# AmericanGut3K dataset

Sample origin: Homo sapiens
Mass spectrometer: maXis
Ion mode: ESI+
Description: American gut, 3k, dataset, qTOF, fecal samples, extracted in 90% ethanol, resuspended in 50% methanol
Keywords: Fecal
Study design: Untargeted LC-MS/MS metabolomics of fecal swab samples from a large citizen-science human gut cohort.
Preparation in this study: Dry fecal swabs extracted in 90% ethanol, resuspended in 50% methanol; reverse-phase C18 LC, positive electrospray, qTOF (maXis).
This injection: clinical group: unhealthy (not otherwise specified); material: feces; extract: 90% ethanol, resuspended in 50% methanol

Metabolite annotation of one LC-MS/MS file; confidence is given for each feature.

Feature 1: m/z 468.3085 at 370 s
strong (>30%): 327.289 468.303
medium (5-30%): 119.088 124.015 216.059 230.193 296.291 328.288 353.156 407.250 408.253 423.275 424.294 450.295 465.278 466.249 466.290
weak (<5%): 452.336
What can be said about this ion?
Main product ions: 450.295 C22H45NO6P+, 327.289 C20H39O3+. lysophosphatidylethanolamine; LPE 17:0; C22H46NO7P; [M+H]+.

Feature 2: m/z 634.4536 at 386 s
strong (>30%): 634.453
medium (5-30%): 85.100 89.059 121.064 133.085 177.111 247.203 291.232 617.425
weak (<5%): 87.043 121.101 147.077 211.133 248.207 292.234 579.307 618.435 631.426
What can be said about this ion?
Nonoxynol-9, CCCCCCCCCc1ccc(OCCOCCOCCOCCOCCOCCOCCOCCOCCO)cc1 or a close isomer (C33H60O10, [M+NH4]+).
Candidates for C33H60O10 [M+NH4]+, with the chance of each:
- 28% Nonoxynol-9, CCCCCCCCCc1ccc(OCCOCCOCCOCCOCCOCCOCCOCCOCCO)cc1
- 7% CCCCCCC(C)(C)c1ccc(OCCOCCOCCOCCOCCOCCOCCOCCOCCO)cc1
- 3% CCC(C)CC(C)(CC)c1ccc(OCCOCCOCCOCCOCCOCCOCCOCCOCCO)cc1
- 62% not listed

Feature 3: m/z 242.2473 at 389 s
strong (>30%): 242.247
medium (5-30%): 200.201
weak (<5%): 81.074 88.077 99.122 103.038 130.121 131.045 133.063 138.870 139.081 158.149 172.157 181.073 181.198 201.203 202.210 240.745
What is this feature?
Likely formula C15H31NO ([M+H]+, ion C15H32NO+).
Candidates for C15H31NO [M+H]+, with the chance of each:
- 29% N-propyldodecanamide, CCCCCCCCCCCC(=O)NCCC
- 71% not listed

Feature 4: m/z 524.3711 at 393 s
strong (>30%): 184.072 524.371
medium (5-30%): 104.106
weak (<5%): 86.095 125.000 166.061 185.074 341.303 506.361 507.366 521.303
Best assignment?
Level 3: LPC 18:0 | C26H54NO7P | [M+H]+.

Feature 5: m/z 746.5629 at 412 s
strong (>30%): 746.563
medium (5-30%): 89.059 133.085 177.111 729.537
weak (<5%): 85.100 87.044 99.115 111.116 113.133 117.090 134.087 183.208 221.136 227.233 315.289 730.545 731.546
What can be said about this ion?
Fragment formulas: 729.537 C37H77O13+, 133.085 C6H13O3+, 117.090 C6H13O2+, 89.059 C4H9O2+, 87.044 C4H7O2+, 85.100 C6H13+. Likely formula C37H76O13 ([M+NH4]+, ion C37H80NO13+).
Candidates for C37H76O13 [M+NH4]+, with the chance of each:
- 34% CCCCCCCCCCCCCOCCOCCOCCOCCOCCOCCOCCOCCOCCOCCOCCOCCO
- 6% CC(C)CCCCCCCCCCOCCOCCOCCOCCOCCOCCOCCOCCOCCOCCOCCOCCO
- 60% not listed

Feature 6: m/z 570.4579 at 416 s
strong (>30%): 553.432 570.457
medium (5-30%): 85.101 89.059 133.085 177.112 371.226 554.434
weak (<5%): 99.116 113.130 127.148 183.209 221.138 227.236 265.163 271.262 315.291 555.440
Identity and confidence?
Peaks explained: 553.432 C29H61O9+, 371.226 C16H35O9+, 271.262 C17H35O2+, 221.138 C10H21O5+, 89.059 C4H9O2+, 85.101 C6H13+. Likely formula C29H60O9 ([M+NH4]+, ion C29H64NO9+). Class: Organooxygen compounds.
Candidates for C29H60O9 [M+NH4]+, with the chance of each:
- 33% CCCCCCCCCCCCCOCCOCCOCCOCCOCCOCCOCCOCCO
- 7% CC(C)CCCCCCCCCCOCCOCCOCCOCCOCCOCCOCCOCCO
- 60% not listed

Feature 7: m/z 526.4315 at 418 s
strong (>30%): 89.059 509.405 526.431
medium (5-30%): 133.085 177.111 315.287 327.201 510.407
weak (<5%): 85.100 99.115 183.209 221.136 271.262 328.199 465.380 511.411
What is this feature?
Likely formula C27H56O8 ([M+NH4]+, ion C27H60NO8+).
Candidates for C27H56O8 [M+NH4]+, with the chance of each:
- 23% CCCCCCCCCCCCCOCCOCCOCCOCCOCCOCCOCCO
- 16% CC(C)CCCCCCCCCCOCCOCCOCCOCCOCCOCCOCCO
- 61% not listed

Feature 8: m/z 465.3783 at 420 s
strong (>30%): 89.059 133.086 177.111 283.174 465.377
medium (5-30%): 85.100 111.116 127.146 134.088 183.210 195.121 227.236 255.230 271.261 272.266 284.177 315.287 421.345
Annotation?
Likely formula C25H52O7 ([M+H]+, ion C25H53O7+).
Candidates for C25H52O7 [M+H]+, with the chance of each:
- 26% CCCCCCCCCCCCCOCCOCCOCCOCCOCCOCCO
- 4% CC(C)CCCCCCCCCCOCCOCCOCCOCCOCCOCCO
- 70% not listed
